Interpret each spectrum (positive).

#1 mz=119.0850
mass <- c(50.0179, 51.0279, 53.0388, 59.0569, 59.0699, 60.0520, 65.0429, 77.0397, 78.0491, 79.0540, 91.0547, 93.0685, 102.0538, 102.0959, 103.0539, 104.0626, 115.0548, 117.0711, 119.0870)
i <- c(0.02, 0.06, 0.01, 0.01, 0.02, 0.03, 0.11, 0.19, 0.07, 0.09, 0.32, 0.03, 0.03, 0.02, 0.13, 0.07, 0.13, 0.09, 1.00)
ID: Composition C9H11+; not identified further. Class: Benzene and substituted derivatives. Confidence 1.00. tR 0.8 min.

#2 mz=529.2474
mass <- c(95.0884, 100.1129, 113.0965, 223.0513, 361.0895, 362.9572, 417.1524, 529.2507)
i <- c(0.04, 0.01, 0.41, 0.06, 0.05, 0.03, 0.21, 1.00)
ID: C32H34FN2O4+ fits the precursor and fragments; [M+H]+ of C32H33FN2O4. Structure not assigned. tR 3.4 min.

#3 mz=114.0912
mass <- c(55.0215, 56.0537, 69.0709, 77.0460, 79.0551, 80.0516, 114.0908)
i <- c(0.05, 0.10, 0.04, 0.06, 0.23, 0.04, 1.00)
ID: Composition C6H12NO+; not identified further. Confidence 1.00. tR 3.9 min.

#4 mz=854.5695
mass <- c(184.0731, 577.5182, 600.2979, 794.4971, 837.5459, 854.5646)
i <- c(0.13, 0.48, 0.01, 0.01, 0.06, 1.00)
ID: Precursor ion composition C43H85NO13P+; no structure assigned. tR 5.7 min.

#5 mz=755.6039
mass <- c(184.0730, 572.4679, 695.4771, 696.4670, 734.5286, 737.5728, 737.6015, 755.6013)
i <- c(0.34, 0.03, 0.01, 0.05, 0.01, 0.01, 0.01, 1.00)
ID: Lipid: SM 38:3;O2 (C43H83N2O6P, [M+H]+). tR 6.1 min.

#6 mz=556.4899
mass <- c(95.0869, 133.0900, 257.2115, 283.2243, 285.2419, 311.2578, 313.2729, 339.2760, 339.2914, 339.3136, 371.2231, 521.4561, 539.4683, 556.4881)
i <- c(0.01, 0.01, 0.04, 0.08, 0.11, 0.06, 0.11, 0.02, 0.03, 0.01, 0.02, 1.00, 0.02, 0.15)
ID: C33H66NO5+; most likely C33H62O5 as [M+NH4]+. No structure assigned. Class: Glycerolipids. Confidence 0.99. tR 6.9 min.

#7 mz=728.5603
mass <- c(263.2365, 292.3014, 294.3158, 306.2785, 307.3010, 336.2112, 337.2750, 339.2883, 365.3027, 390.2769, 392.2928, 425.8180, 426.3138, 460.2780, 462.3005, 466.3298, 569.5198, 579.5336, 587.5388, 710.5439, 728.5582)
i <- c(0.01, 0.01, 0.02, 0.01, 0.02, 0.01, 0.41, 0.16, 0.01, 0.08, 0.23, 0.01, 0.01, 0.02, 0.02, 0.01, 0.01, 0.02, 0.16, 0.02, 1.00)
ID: Lipid PE O-36:3 (C41H78NO7P, [M+H]+); chains and positions are not fixed. Confidence 0.97. tR 7.2 min.

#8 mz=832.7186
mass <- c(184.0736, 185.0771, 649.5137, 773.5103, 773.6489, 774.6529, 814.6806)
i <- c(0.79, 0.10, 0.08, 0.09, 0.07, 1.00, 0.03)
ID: C48H99NO7P+; most likely C48H98NO7P as [M+H]+. No structure assigned. Class: Glycerophospholipids. Confidence 0.92. tR 7.4 min.

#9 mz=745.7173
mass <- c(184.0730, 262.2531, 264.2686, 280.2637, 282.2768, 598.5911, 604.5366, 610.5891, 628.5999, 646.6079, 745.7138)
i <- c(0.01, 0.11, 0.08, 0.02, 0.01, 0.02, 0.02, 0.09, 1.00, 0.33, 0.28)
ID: Unknown. tR 8.1 min.

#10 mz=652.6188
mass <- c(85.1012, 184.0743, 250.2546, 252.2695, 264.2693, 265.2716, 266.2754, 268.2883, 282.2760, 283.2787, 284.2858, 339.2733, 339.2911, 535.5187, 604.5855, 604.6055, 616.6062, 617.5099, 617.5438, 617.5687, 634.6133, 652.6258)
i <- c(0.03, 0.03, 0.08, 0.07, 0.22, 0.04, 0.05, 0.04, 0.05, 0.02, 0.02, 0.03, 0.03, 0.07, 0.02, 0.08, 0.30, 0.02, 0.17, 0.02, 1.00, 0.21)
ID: C41H82NO4+; most likely C41H81NO4 as [M+H]+. No structure assigned. Class: Sphingolipids. Confidence 0.98. tR 8.4 min.

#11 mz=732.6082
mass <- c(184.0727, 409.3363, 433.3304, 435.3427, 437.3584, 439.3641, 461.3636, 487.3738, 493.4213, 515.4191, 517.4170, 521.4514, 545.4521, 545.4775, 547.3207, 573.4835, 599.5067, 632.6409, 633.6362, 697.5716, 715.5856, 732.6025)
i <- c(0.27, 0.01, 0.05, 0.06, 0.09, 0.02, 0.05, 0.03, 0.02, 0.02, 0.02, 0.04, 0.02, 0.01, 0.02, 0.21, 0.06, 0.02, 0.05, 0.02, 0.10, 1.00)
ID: The ion is best explained as C45H82NO6+. tR 8.7 min.

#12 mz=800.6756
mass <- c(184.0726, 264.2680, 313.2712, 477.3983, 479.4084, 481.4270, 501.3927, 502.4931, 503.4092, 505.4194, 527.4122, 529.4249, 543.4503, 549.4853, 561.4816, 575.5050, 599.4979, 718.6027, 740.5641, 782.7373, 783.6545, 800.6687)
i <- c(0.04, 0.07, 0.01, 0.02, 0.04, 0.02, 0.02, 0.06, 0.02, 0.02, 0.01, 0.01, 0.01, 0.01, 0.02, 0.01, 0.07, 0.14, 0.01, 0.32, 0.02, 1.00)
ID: Precursor ion composition C50H90NO6+; no structure assigned. tR 9.4 min.

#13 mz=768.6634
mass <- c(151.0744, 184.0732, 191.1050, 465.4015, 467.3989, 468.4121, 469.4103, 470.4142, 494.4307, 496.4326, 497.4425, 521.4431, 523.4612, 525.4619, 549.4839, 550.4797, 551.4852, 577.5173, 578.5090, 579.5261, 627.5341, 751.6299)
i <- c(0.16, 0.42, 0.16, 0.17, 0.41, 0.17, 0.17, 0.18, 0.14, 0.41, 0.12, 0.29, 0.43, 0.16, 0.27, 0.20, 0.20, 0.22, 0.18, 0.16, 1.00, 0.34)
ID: No confident match or formula. tR 9.5 min.

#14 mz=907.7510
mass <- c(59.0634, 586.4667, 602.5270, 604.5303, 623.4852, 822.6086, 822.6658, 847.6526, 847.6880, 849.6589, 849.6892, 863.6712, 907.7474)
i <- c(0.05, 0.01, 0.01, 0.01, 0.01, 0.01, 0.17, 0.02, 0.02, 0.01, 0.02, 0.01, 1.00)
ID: Composition C57H99N2O6+; not identified further. Another ion of the same compound would help confirm this. Confidence 0.92. tR 9.7 min.

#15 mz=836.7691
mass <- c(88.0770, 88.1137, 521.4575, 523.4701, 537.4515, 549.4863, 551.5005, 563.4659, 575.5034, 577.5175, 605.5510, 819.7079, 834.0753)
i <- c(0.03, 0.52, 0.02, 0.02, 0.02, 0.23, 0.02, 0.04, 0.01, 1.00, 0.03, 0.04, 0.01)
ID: C52H102NO6+; most likely C52H98O6 as [M+NH4]+. No structure assigned. Class: Glycerolipids. Confidence 0.99. tR 9.7 min.

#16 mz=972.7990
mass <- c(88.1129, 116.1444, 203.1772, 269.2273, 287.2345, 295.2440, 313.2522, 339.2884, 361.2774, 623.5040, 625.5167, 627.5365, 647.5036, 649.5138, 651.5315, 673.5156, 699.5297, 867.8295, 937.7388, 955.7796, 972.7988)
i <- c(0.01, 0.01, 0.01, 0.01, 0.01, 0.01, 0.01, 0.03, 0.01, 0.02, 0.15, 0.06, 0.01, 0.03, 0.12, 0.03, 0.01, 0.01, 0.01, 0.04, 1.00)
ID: Lipid: TG 60:10 (C63H102O6, [M+NH4]+). Sum composition; the individual chains are not resolved. tR 10.2 min.

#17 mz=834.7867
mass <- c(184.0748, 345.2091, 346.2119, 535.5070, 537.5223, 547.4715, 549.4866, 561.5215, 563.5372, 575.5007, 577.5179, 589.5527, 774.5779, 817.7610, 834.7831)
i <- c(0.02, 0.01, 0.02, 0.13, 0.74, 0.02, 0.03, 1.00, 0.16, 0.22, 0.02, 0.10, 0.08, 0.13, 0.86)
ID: Level 3: C53H100O5 | [M+NH4]+ | TG O-50:2 or isomer. (ether triacylglycerol). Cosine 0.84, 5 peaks. tR 10.7 min.

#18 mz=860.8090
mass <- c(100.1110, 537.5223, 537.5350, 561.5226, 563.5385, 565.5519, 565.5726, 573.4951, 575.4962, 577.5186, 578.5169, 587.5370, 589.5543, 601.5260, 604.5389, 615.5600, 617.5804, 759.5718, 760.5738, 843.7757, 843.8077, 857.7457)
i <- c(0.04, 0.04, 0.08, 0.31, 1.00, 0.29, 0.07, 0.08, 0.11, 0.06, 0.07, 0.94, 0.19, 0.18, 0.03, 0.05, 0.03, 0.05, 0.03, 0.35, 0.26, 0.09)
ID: Composition C55H106NO5+; not identified further. Class: Glycerolipids. Confidence 0.99. tR 10.8 min.

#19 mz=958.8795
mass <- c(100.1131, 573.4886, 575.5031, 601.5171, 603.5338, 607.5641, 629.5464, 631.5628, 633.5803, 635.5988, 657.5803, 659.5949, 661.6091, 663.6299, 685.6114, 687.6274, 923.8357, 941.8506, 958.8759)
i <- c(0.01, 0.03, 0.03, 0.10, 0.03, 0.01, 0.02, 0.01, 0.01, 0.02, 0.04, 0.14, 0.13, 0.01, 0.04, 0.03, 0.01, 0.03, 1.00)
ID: Composition C61H116NO6+; not identified further. Class: Glycerolipids. Confidence 1.00. tR 11.1 min.

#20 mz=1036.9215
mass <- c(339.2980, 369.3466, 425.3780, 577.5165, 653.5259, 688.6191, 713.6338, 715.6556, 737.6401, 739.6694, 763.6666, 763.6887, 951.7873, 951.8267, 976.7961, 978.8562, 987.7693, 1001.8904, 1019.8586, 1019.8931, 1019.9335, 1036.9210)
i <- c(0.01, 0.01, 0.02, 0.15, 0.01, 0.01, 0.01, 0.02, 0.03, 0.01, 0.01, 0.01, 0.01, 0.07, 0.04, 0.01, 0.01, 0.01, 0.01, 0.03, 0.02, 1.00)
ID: Composition C67H122NO6+; not identified further. Class: Glycerolipids. Confidence 0.92. tR 11.1 min.

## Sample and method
Species: Homo sapiens
Study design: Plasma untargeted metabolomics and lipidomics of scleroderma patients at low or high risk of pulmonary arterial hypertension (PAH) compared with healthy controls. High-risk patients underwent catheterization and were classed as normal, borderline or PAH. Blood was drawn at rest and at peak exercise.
Material: plasma
Method: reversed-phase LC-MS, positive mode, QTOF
Clinical group: healthy control
Treatment: rest
Dataset: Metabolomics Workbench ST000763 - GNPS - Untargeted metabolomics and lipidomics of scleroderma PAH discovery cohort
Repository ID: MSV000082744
